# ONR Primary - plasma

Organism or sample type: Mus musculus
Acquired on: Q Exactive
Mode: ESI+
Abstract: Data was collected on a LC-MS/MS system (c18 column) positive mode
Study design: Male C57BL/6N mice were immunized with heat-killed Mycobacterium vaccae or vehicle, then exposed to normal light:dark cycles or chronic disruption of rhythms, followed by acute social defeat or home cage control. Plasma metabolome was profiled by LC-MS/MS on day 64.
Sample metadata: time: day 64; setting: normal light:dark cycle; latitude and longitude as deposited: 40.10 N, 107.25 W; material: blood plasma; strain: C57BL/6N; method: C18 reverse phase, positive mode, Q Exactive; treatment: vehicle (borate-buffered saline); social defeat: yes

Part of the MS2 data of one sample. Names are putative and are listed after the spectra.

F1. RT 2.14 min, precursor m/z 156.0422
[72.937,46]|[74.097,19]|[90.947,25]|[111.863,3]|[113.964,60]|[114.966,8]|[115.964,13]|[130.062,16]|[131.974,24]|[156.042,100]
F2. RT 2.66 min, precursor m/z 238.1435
[55.964,2]|[93.979,2]|[119.000,2]|[155.916,2]|[192.138,12] (C12H18NO+ loss of CH2O2)|[220.133,100] (C13H18NO2+ loss of H2O)|[220.154,5]|[221.137,4]|[238.143,84] (precursor)
F3. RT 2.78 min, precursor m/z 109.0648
[53.039,5] (C4H5+ loss of C3H4O)|[53.915,4]|[67.054,70] (C5H7+ loss of C2H2O)|[72.937,13]|[79.054,51] (C6H7+ loss of CH2O)|[81.070,100] (C6H9+ loss of CO)|[87.004,84]|[96.009,6]|[101.996,5]|[109.065,100] (precursor)
F4. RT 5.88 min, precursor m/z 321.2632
[57.070,12] (C4H9+)|[71.086,47] (C5H11+)|[85.101,23] (C6H13+)|[89.060,100]|[107.070,6] (C4H11O3+)|[125.099,5]|[133.086,27]|[195.123,8] (C8H19O5+)|[240.815,5]|[260.271,5]|[283.237,6]|[299.060,7]
F5. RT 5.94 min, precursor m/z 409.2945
[50.983,6]|[69.034,100] (C4H5O+)|[83.049,8] (C5H7O+)|[95.085,10] (C7H11+)|[107.946,6]|[129.055,12] (C6H9O3+)
F6. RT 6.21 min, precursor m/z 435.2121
[60.005,6]|[63.079,6]|[63.909,6]|[66.987,5]|[95.084,7]|[115.075,35] (C6H11O2+)|[146.981,13] (C2H5NaO4P+)|[221.056,9] (C6H15NaO5P+)|[321.143,100] (C12H27NaO6P+)|[322.145,7]
F7. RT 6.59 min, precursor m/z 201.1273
[81.967,6]|[129.070,8] (C10H9+ loss of C4H8O)|[131.086,36] (C10H11+ loss of C4H6O)|[145.101,24] (C11H13+ loss of C3H4O)|[157.101,67] (C12H13+ loss of C2H4O)|[183.117,6] (C14H15+ loss of H2O)|[190.130,7]|[201.127,100] (precursor)
F8. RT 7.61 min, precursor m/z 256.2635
[57.070,6] (C4H9+)|[71.086,3] (C5H11+)|[74.060,3] (C3H8NO+)|[80.948,4]|[82.945,1]|[88.076,13] (C4H10NO+)|[100.075,1] (C5H10NO+)|[102.091,7] (C5H12NO+)|[116.107,3] (C6H14NO+)|[256.263,100] (precursor)
F9. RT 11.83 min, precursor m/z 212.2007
[55.055,26] (C4H7+)|[57.057,5]|[57.070,5] (C4H9+)|[59.914,5]|[60.045,38] (C2H6NO+)|[69.070,25] (C5H9+)|[80.990,6]|[83.086,51] (C6H11+)|[97.101,47] (C7H13+)|[115.964,13]|[133.974,8]|[145.043,9]|[170.190,77] (C11H24N+ loss of C2H2O)|[171.072,7]|[212.201,100] (precursor)

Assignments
F1 (156.0422): No annotation.
F2 (238.1435): Ion formula C13H20NO3+; adduct and structure open.
F3 (109.0648): Ion formula C7H9O+; adduct and structure open.
F4 (321.2632): Likely formula C17H36O5 ([M+H]+, ion C17H37O5+).
Ranked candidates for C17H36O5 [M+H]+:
2-[2-[2-(2-nonoxyethoxy)ethoxy]ethoxy]ethanol, CCCCCCCCCOCCOCCOCCOCCO: 30%
2-[2-[2-[2-(7-methyloctoxy)ethoxy]ethoxy]ethoxy]ethanol, CC(C)CCCCCCOCCOCCOCCOCCO: 4%
none of these: 66%
F5 (409.2945): Level 4: C24H40O5 | [M+H]+.
F6 (435.2121): Likely formula C18H37O8P ([M+Na]+, ion C18H37NaO8P+).
Ranked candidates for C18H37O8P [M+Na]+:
bis(2-butoxyethyl) 2-(4-oxobutoxy)ethyl phosphate, CCCCOCCOP(=O)(OCCOCCCC)OCCOCCCC=O: 11%
CCCCOCCOP(=O)(OCCOCCCC)OCCOC(=O)CCC (in silico): 8%
CCCCOCCOP(=O)(OCCOCCCC)OCCOC(=O)C(C)C (in silico): 3%
none of these: 78%
F7 (201.1273): Ion formula C14H17O+; adduct and structure open.
F8 (256.2635): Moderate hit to Palmitamide, CCCCCCCCCCCCCCCC(N)=O; C16H33NO as [M+H]+. The formula is firmer than the structure. Lipid shorthand: FA 16:0 amide. The spectrum does not place double bonds or branches.
F9 (212.2007): Ion formula C13H26NO+; adduct and structure open.
